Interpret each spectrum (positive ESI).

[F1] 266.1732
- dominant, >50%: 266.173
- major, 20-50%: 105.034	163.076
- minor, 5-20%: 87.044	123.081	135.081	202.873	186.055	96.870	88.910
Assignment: Likely formula C13H25NO3 ([M+Na]+, ion C13H25NNaO3+). Class: Fatty Acyls. Another ion of the same compound would help confirm this. Estimated probability 0.92. It comes off at 3.7 min.
Assigned peaks: 87.044: C4H7O2+; 105.034: C7H5O+; 123.081: C8H11O+; 135.081: C9H11O+; 266.173: C13H25NNaO3+ precursor

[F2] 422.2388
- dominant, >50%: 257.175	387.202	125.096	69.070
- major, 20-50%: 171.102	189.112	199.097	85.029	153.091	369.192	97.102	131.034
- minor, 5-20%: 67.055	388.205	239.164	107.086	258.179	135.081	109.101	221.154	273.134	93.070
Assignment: Likely formula C19H32O9 ([M+NH4]+, ion C19H36NO9+). Estimated probability 0.98. It comes off at 3.7 min.
Assigned peaks: 67.055: C5H7+; 69.070: C5H9+; 85.029: C4H5O2+; 93.070: C7H9+; 97.102: C7H13+; 107.086: C8H11+; 109.101: C8H13+; 125.096: C8H13O+; 131.034: C5H7O4+; 135.081: C9H11O+; 153.091: C9H13O2+; 171.102: C9H15O3+; 189.112: C9H17O4+; 199.097: C10H15O4+; 221.154: C14H21O2+; 239.164: C14H23O3+; 257.175: C14H25O4+; 273.134: C13H21O6+; 369.192: C19H29O7+ loss of 2 H2O + NH3; 387.202: C19H31O8+ loss of H2O + NH3

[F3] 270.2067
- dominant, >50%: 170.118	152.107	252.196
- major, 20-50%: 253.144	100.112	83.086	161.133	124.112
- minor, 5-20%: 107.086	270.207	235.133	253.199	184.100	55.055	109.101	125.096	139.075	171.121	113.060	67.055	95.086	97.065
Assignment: Likely formula C15H27NO3 ([M+H]+, ion C15H28NO3+). Estimated probability 0.77. It comes off at 3.7 min.
Assigned peaks: 55.055: C4H7+; 67.055: C5H7+; 83.086: C6H11+; 95.086: C7H11+; 97.065: C6H9O+; 100.112: C6H14N+; 107.086: C8H11+; 109.101: C8H13+; 113.060: C6H9O2+; 124.112: C8H14N+; 125.096: C8H13O+; 139.075: C8H11O2+; 152.107: C9H14NO+; 161.133: C12H17+; 170.118: C9H16NO2+; 252.196: C15H26NO2+ loss of H2O; 270.207: C15H28NO3+ precursor

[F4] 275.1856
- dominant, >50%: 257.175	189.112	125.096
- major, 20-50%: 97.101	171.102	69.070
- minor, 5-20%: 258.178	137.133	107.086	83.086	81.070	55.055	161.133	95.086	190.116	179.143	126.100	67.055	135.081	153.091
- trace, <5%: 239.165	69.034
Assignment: Likely formula C14H26O5 ([M+H]+, ion C14H27O5+). Class: Hydroxy acids and derivatives. Estimated probability 0.99. It comes off at 3.7 min.
Assigned peaks: 55.055: C4H7+; 67.055: C5H7+; 69.034: C4H5O+; 69.070: C5H9+; 81.070: C6H9+; 83.086: C6H11+; 95.086: C7H11+; 97.101: C7H13+; 107.086: C8H11+; 125.096: C8H13O+; 135.081: C9H11O+; 137.133: C10H17+; 161.133: C12H17+; 171.102: C9H15O3+; 179.143: C12H19O+ loss of C2H8O4; 189.112: C9H17O4+ loss of C5H10O; 239.165: C14H23O3+ loss of 2 H2O; 257.175: C14H25O4+ loss of H2O
Structure candidates for C14H26O5 [M+H]+, most likely first: 0.30 neopentyl glycol azelate, CC(C)(CO)COC(=O)CCCCCCCC(=O)O; 0.09 9-(5-hydroxypentoxy)-9-oxononanoic acid, O=C(O)CCCCCCCC(=O)OCCCCCO; 0.61 not listed

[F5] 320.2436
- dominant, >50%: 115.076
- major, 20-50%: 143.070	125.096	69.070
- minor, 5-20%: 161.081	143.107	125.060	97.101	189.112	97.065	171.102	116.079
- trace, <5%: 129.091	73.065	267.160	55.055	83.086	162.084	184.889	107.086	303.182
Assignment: Likely formula C16H30O5 ([M+NH4]+, ion C16H34NO5+). Estimated probability 0.94. It comes off at 3.8 min.
Assigned peaks: 69.070: C5H9+; 97.065: C6H9O+; 97.101: C7H13+; 115.076: C6H11O2+; 125.060: C7H9O2+; 125.096: C8H13O+; 129.091: C7H13O2+; 143.070: C7H11O3+; 143.107: C8H15O2+; 161.081: C7H13O4+; 171.102: C9H15O3+; 189.112: C9H17O4+
Structure candidates for C16H30O5 [M+NH4]+, most likely first: 0.09 O=C(O)CCCCCC(=O)OCCCCCCCCCO (in silico); 0.06 8-(8-hydroxyoctoxy)-8-oxooctanoic acid, O=C(O)CCCCCCC(=O)OCCCCCCCCO; 0.04 8-(8-hydroxyoctanoyloxy)octanoic acid, O=C(O)CCCCCCCOC(=O)CCCCCCCO; 0.03 O=C(O)CCCCCCCC(=O)OCCCCCCCO (in silico); 0.78 not listed

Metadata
Organism: Mus musculus
Instrument: Q Exactive
Study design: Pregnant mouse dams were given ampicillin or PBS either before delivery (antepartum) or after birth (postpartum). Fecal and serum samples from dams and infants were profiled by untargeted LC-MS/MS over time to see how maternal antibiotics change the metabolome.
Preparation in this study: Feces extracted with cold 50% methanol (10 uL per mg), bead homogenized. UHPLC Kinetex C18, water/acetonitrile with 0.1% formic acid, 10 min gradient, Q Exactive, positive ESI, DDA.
Material: serum
Method: C18 positive mode DDA Q Exactive
Project: Maternal Infant Mouse Antibiotics
